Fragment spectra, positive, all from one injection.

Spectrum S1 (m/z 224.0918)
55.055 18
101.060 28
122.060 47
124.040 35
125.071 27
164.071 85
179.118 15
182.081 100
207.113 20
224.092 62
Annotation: Likely formula C11H13NO4 ([M+H]+, ion C11H14NO4+). Eluted at 2.3 min.
Fragment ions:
- m/z 55.055 C4H7+
- m/z 101.060 C5H9O2+
- m/z 122.060 C7H8NO+
- m/z 124.040 C6H6NO2+
- m/z 164.071 C9H10NO2+
- m/z 182.081 C9H12NO3+
- m/z 224.092 precursor

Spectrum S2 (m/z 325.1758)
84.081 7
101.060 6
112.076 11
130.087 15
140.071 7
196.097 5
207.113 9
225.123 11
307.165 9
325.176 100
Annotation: Tentative composition C16H25N2O5+. Eluted at 2.3 min.
Fragment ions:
- m/z 84.081 C5H10N+
- m/z 101.060 C5H9O2+
- m/z 112.076 C6H10NO+
- m/z 130.087 C6H12NO2+
- m/z 140.071 C7H10NO2+
- m/z 196.097 C10H14NO3+
- m/z 207.113 C11H15N2O2+
- m/z 225.123 C11H17N2O3+
- m/z 307.165 C16H23N2O4+
- m/z 325.176 precursor

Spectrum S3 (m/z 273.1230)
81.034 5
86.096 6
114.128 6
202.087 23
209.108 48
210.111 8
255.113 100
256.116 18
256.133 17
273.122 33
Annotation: Likely formula C15H16N2O3 ([M+H]+, ion C15H17N2O3+). Eluted at 2.4 min.
Fragment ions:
- m/z 81.034 C5H5O+
- m/z 86.096 C5H12N+
- m/z 202.087 C12H12NO2+
- m/z 209.108 C14H13N2+
- m/z 255.113 C15H15N2O2+
- m/z 273.122 precursor

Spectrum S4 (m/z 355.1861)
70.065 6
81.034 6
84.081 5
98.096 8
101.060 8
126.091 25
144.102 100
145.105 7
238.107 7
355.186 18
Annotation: Tentative composition C17H27N2O6+. Eluted at 2.4 min.
Fragment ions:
- m/z 70.065 C4H8N+
- m/z 81.034 C5H5O+
- m/z 84.081 C5H10N+
- m/z 98.096 C6H12N+
- m/z 101.060 C5H9O2+
- m/z 126.091 C7H12NO+
- m/z 144.102 C7H14NO2+
- m/z 238.107 C12H16NO4+
- m/z 355.186 precursor

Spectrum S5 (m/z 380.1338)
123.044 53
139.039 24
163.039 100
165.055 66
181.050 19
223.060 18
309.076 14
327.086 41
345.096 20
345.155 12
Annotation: The ion is C18H22NO8+. Eluted at 2.4 min.
Fragment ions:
- m/z 123.044 C7H7O2+
- m/z 139.039 C7H7O3+
- m/z 163.039 C9H7O3+
- m/z 165.055 C9H9O3+
- m/z 181.050 C9H9O4+
- m/z 223.060 C11H11O5+
- m/z 309.076 C18H13O5+
- m/z 327.086 C18H15O6+
- m/z 345.096 C18H17O7+

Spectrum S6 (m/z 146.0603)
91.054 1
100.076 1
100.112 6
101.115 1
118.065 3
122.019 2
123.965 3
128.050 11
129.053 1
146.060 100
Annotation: The ion is C9H8NO+. Eluted at 2.4 min.
Fragment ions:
- m/z 91.054 C7H7+
- m/z 118.065 C8H8N+
- m/z 128.050 C9H6N+
- m/z 146.060 precursor

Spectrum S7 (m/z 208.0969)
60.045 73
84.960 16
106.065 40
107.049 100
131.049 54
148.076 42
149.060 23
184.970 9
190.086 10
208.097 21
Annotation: The ion is C11H14NO3+. Eluted at 2.4 min.
Fragment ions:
- m/z 60.045 C2H6NO+
- m/z 106.065 C7H8N+
- m/z 107.049 C7H7O+
- m/z 131.049 C9H7O+
- m/z 148.076 C9H10NO+
- m/z 149.060 C9H9O2+
- m/z 190.086 C11H12NO2+
- m/z 208.097 precursor

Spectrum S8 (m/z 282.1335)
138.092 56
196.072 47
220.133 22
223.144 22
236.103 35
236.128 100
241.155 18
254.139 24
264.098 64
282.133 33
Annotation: Likely formula C14H19NO5 ([M+H]+, ion C14H20NO5+). Eluted at 2.4 min.
Fragment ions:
- m/z 138.092 C8H12NO+
- m/z 220.133 C13H18NO2+
- m/z 236.128 C13H18NO3+
- m/z 254.139 C13H20NO4+
- m/z 282.133 precursor

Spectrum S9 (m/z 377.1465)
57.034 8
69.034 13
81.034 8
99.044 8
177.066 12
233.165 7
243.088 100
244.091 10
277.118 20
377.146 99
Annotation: Tentative: Riboflavin (C17H20N4O6, [M+H]+), n1c2n(CC(O)C(O)C(O)CO)c3cc(C)c(C)cc3nc-2c(O)nc1=O, or a close isomer. Eluted at 2.4 min.
Fragment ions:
- m/z 57.034 C3H5O+
- m/z 69.034 C4H5O+
- m/z 81.034 C5H5O+
- m/z 99.044 C5H7O2+
- m/z 243.088 C12H11N4O2+
- m/z 377.146 precursor

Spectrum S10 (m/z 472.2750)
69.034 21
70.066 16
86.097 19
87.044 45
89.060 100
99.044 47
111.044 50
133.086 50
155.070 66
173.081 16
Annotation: The ion is C20H42NO11+. Eluted at 2.4 min.
Fragment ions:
- m/z 69.034 C4H5O+
- m/z 87.044 C4H7O2+
- m/z 89.060 C4H9O2+
- m/z 99.044 C5H7O2+
- m/z 111.044 C6H7O2+
- m/z 133.086 C6H13O3+
- m/z 155.070 C8H11O3+
- m/z 173.081 C8H13O4+

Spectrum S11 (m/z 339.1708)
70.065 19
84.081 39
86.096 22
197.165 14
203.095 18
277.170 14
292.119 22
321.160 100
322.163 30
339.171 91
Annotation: Tentative composition C20H23N2O3+. Eluted at 2.5 min.
Fragment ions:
- m/z 70.065 C4H8N+
- m/z 84.081 C5H10N+
- m/z 86.096 C5H12N+
- m/z 203.095 C12H13NO2+•
- m/z 277.170 C19H21N2+
- m/z 321.160 C20H21N2O2+
- m/z 339.171 precursor

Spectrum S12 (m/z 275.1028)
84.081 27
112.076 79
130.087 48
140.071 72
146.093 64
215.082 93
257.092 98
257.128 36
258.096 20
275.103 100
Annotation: Likely formula C14H14N2O4 ([M+H]+, ion C14H15N2O4+). Eluted at 2.5 min.
Fragment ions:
- m/z 84.081 C5H10N+
- m/z 112.076 C6H10NO+
- m/z 140.071 C7H10NO2+
- m/z 215.082 C12H11N2O2+
- m/z 257.092 C14H13N2O3+
- m/z 275.103 precursor
